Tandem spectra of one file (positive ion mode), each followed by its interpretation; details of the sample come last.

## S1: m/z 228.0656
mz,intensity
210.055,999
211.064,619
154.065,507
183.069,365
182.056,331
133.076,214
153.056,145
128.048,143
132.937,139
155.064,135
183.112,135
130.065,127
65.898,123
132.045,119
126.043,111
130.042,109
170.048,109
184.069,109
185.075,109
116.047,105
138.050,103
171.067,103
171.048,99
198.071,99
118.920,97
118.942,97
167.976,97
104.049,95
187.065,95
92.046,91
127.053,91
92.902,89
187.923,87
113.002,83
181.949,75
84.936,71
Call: Ion formula C13H10NO3+; adduct and structure open. (p = 0.99). Retention time: 235 s.
Peak assignments: 210.055 C13H8NO2+ (loss of H2O); 154.065 C11H8N+ (loss of C2H2O3); 132.045 C8H6NO+ (loss of C5H4O2); 130.065 C9H8N+ (loss of C4H2O3); 127.053 C10H7+; 104.049 C7H6N+

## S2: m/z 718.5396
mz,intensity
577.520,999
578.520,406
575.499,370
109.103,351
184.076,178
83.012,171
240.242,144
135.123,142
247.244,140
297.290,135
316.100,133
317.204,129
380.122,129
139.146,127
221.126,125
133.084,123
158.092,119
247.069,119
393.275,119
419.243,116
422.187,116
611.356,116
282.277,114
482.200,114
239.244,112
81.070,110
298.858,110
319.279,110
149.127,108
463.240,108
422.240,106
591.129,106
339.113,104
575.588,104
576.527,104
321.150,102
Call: Ion formula C39H77NO8P+; adduct and structure open. Class: Glycerophospholipids. (p = 0.96). Retention time: 423 s.
Peak assignments: 577.520 C37H69O4+; 393.275 C20H42O5P+; 282.277 C18H36NO+; 247.244 C18H31+; 184.076 C12H10NO+; 83.012 C4H3O2+; 81.070 C6H9+

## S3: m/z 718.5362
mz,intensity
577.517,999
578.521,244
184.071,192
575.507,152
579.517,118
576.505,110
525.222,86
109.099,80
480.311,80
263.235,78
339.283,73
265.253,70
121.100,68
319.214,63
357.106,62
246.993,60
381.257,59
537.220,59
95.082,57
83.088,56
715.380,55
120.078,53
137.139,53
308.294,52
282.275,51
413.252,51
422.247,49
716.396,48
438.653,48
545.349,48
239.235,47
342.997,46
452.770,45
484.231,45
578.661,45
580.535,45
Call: Ion formula C39H77NO8P+; adduct and structure open. Class: Glycerophospholipids. (p = 0.98). Retention time: 456 s.
Peak assignments: 577.517 C37H69O4+; 575.507 C37H67O4+; 480.311 C23H47NO7P+; 308.294 C20H38NO+; 265.253 C18H33O+; 263.235 C18H31O+

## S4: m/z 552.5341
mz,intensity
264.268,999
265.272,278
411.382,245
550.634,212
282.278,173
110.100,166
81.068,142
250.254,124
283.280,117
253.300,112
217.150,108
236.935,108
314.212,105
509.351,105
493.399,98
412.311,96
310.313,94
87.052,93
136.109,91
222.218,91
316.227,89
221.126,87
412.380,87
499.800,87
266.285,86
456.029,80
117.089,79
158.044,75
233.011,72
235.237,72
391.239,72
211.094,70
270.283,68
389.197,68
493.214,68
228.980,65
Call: Head-group and chain ions give ceramide: Cer 18:1;O2/17:0, C35H69NO3, [M+H]+. Retention time: 556 s.
Peak assignments: 412.380 C25H50NO3+; 411.382 C26H51O3+; 310.313 C20H40NO+; 282.278 C18H36NO+; 266.285 C18H36N+; 264.268 C18H34N+; 250.254 C17H32N+

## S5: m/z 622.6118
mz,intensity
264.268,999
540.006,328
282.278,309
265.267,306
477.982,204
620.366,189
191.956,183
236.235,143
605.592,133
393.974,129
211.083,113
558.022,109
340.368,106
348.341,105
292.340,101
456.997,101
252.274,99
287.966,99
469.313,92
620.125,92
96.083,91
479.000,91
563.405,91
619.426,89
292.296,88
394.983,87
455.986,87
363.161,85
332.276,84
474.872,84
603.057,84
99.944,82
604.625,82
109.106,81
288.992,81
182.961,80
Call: [M+H]+ of Cer 18:1;O2/22:0, C40H79NO3 (rule-based lipid annotation). Double-bond positions are not determined. Retention time: 606 s.
Peak assignments: 282.278 C18H36NO+; 264.268 C18H34N+

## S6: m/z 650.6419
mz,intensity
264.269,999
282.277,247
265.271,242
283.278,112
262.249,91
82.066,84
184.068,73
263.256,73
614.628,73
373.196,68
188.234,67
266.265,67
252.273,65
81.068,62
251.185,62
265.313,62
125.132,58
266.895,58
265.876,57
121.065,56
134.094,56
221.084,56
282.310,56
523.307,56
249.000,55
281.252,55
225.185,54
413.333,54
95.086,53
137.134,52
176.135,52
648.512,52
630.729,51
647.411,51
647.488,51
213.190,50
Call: Cer 18:1;O2/24:0, C42H83NO3, [M+H]+; ceramide by its class-specific fragments. Double-bond positions are not determined. Retention time: 607 s.
Peak assignments: 614.628 C42H80NO+ (loss of 2 H2O); 282.277 C18H36NO+; 264.269 C18H34N+; 225.185 C14H25O2+; 137.134 C10H17+; 125.132 C9H17+; 121.065 C8H9O+; 95.086 C7H11+; 82.066 C5H8N+

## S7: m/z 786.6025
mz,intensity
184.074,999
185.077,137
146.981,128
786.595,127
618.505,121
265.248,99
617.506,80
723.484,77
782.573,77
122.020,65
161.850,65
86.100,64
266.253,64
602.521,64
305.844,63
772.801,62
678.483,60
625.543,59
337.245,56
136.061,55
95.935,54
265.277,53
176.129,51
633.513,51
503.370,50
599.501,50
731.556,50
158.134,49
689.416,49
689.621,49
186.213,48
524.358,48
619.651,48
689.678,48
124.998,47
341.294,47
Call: Ion formula C44H85NO8P+; adduct and structure open. Class: Glycerophospholipids. (p = 0.99). Retention time: 610 s.
Peak assignments: 786.595 precursor; 731.556 C41H80O8P+ (loss of C3H5N); 618.505 C38H68NO5+; 184.074 C5H15NO4P+; 176.129 C8H18NO3+; 136.061 C4H10NO4+

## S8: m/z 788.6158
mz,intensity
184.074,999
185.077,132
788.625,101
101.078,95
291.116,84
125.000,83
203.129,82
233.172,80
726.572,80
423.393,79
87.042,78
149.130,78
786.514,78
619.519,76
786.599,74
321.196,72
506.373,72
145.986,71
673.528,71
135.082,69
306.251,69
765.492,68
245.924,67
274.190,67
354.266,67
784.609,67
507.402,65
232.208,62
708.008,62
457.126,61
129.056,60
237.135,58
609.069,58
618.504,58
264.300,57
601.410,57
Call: Fragments are those of a phosphatidylcholine. Mass fits PC 36:1, C44H86NO8P, as [M+H]+. Only the total of carbons and double bonds is known. Retention time: 627 s.
Peak assignments: 788.625 precursor; 507.402 C31H55O5+; 354.266 C20H36NO4+; 232.208 C16H26N+; 203.129 C10H19O4+; 184.074 C5H15NO4P+; 129.056 C6H9O3+; 125.000 C2H6O4P+

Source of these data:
Source given for the study: Homo sapiens
MS platform: maXis
Preparation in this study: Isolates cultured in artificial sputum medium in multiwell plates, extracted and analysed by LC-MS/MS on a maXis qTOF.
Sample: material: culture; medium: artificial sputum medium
Title: CF Strains ASM Media
Accession: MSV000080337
